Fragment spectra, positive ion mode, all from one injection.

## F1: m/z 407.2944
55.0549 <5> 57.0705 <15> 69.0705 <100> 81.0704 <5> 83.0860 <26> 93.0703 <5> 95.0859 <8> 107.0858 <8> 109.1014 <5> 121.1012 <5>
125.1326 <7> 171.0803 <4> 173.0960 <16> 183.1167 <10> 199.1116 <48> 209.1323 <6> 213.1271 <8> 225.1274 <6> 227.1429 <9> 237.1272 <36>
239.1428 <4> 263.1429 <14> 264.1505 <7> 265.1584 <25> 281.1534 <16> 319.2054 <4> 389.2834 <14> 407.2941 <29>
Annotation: Composition C28H39O2+; not identified further. (p = 0.97). It comes off at 331 s.
Fragment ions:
407.2941: C28H39O2+ precursor
281.1534: C19H21O2+
265.1584: C19H21O+
263.1429: C19H19O+
239.1428: C17H19O+
237.1272: C17H17O+
227.1429: C16H19O+
225.1274: C16H17O+
213.1271: C15H17O+
209.1323: C16H17+
199.1116: C14H15O+
183.1167: C14H15+
173.0960: C12H13O+
125.1326: C9H17+
121.1012: C9H13+
109.1014: C8H13+
107.0858: C8H11+
95.0859: C7H11+
93.0703: C7H9+
83.0860: C6H11+
81.0704: C6H9+
69.0705: C5H9+
57.0705: C4H9+
55.0549: C4H7+

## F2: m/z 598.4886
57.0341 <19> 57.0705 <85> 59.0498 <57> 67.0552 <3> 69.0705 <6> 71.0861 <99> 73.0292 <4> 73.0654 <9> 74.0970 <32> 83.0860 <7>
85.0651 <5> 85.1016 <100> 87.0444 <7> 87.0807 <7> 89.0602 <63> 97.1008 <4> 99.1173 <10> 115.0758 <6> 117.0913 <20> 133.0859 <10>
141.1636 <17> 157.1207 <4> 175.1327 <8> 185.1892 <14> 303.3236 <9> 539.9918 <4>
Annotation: Composition C31H68NO9+; not identified further. Likely class: Organooxygen compounds. (p = 0.91). It comes off at 332 s.
Fragment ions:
175.1327: C9H19O3+
141.1636: C10H21+
117.0913: C6H13O2+
115.0758: C6H11O2+
99.1173: C7H15+
87.0807: C5H11O+
87.0444: C4H7O2+
85.1016: C6H13+
85.0651: C5H9O+
83.0860: C6H11+
73.0654: C4H9O+
71.0861: C5H11+
69.0705: C5H9+
59.0498: C3H7O+
57.0705: C4H9+
57.0341: C3H5O+

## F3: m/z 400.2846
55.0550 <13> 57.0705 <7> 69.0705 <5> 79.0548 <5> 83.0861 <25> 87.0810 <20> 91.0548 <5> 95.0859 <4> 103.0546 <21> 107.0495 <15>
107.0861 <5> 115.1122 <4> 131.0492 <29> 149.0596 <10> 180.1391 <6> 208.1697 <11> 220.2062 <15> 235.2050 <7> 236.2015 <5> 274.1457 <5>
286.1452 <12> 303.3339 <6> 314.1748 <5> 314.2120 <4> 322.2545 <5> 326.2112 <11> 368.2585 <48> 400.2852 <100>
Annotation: C25H38NO3+; most likely C25H37NO3 as [M+H]+. No structure assigned. (p = 0.90). It comes off at 335 s.
Fragment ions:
400.2852: C25H38NO3+ precursor
368.2585: C24H34NO2+ (CH4O lost)
322.2545: C23H32N+ (C2H6O3 lost)
314.2120: C20H28NO2+ (C5H10O lost)
286.1452: C17H20NO3+
236.2015: C15H26NO+
220.2062: C15H26N+
208.1697: C13H22NO+
180.1391: C11H18NO+
149.0596: C9H9O2+
131.0492: C9H7O+
115.1122: C7H15O+
107.0861: C8H11+
107.0495: C7H7O+
103.0546: C8H7+
95.0859: C7H11+
91.0548: C7H7+
87.0810: C5H11O+
83.0861: C6H11+
79.0548: C6H7+
69.0705: C5H9+
57.0705: C4H9+
55.0550: C4H7+

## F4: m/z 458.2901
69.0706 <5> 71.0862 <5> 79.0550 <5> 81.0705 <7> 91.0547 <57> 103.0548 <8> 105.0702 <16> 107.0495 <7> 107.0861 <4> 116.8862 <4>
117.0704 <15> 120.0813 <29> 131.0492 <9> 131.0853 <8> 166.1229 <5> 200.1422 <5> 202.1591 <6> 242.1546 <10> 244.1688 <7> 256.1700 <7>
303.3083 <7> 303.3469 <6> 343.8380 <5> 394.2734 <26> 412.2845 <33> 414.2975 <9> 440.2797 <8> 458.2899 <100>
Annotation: Composition C27H40NO5+; not identified further. (p = 0.99). It comes off at 336 s.
Fragment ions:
458.2899: C27H40NO5+ precursor
440.2797: C27H38NO4+ (H2O lost)
412.2845: C26H38NO3+ (CH2O2 lost)
394.2734: C23H38O5+•
256.1700: C17H22NO+
242.1546: C16H20NO+
202.1591: C14H20N+
166.1229: C10H16NO+
131.0853: C10H11+
131.0492: C9H7O+
120.0813: C8H10N+
117.0704: C9H9+
107.0861: C8H11+
107.0495: C7H7O+
105.0702: C8H9+
103.0548: C8H7+
91.0547: C7H7+
81.0705: C6H9+
79.0550: C6H7+
71.0862: C5H11+
69.0706: C5H9+

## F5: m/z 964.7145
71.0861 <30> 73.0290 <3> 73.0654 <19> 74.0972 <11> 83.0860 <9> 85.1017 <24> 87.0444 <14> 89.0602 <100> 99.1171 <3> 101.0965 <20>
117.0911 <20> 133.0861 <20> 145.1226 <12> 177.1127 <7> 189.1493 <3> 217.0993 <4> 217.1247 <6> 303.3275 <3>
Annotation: C48H102NO17+; most likely C48H98O17 as [M+NH4]+. No structure assigned. (p = 0.93). It comes off at 336 s.
Fragment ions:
177.1127: C8H17O4+
145.1226: C8H17O2+
133.0861: C6H13O3+
117.0911: C6H13O2+
101.0965: C6H13O+
89.0602: C4H9O2+
87.0444: C4H7O2+
85.1017: C6H13+
83.0860: C6H11+
73.0654: C4H9O+
71.0861: C5H11+
Ranked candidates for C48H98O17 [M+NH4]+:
0.30 CCCCCCCCCCCCCCCCOCCOCCOCCOCCOCCOCCOCCOCCOCCOCCOCCOCCOCCOCCOCCOCCO
0.70 none of these

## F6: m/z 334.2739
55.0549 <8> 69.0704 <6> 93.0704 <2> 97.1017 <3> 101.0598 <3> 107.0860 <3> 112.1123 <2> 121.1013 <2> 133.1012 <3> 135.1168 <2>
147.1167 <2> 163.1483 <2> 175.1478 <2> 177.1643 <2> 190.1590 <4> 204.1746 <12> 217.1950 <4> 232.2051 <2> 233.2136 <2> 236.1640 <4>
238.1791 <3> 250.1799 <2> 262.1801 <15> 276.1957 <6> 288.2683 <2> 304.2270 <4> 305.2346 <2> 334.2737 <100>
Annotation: Composition C21H36NO2+; not identified further. (p = 0.98). It comes off at 337 s.
Fragment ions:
334.2737: C21H36NO2+ precursor
304.2270: C19H30NO2+ (C2H6 lost)
276.1957: C17H26NO2+ (C4H10 lost)
262.1801: C16H24NO2+ (C5H12 lost)
250.1799: C15H24NO2+ (C6H12 lost)
233.2136: C16H27N+•
217.1950: C16H25+
204.1746: C14H22N+
190.1590: C13H20N+
177.1643: C13H21+
175.1478: C13H19+
163.1483: C12H19+
147.1167: C11H15+
135.1168: C10H15+
133.1012: C10H13+
121.1013: C9H13+
112.1123: C7H14N+
107.0860: C8H11+
101.0598: C5H9O2+
97.1017: C7H13+
93.0704: C7H9+
69.0704: C5H9+
55.0549: C4H7+

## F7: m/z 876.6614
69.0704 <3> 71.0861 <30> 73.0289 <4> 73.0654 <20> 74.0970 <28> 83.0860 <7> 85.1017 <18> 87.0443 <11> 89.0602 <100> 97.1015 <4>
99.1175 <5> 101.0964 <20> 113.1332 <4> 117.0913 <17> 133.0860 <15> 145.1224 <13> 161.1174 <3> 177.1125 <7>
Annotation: Composition C44H94NO15+; not identified further. Likely class: Organooxygen compounds. (p = 0.92). It comes off at 338 s.
Fragment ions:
177.1125: C8H17O4+
145.1224: C8H17O2+
133.0860: C6H13O3+
117.0913: C6H13O2+
113.1332: C8H17+
101.0964: C6H13O+
99.1175: C7H15+
89.0602: C4H9O2+
87.0443: C4H7O2+
85.1017: C6H13+
83.0860: C6H11+
73.0654: C4H9O+
71.0861: C5H11+

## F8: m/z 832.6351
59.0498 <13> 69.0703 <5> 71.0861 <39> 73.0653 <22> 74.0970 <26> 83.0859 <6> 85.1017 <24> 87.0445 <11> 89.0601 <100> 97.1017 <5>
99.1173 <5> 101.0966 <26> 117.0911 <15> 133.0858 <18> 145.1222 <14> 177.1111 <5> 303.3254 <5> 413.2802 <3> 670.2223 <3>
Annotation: Composition C42H90NO14+; not identified further. Likely class: Organooxygen compounds. (p = 0.94). It comes off at 339 s.
Fragment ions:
145.1222: C8H17O2+
133.0858: C6H13O3+
117.0911: C6H13O2+
101.0966: C6H13O+
99.1173: C7H15+
97.1017: C7H13+
89.0601: C4H9O2+
87.0445: C4H7O2+
85.1017: C6H13+
83.0859: C6H11+
73.0653: C4H9O+
71.0861: C5H11+
69.0703: C5H9+
59.0498: C3H7O+

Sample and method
Organism listed for the study: Staphylococcus
Mass spectrometer: Q Exactive HF
Preparation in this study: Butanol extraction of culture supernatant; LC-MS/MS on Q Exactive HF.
Study design: Butanol-extracted peptides from bacterial culture supernatants of Staphylococcus were analysed by non-targeted LC-MS/MS. The design includes heterologous expression of an antimicrobial peptide gene cluster and knockouts of individual cluster genes, plus cultures in different media.
Project: Staphylococcus epidermidis antimicrobial peptides and heterologous BGC knockout
Accession: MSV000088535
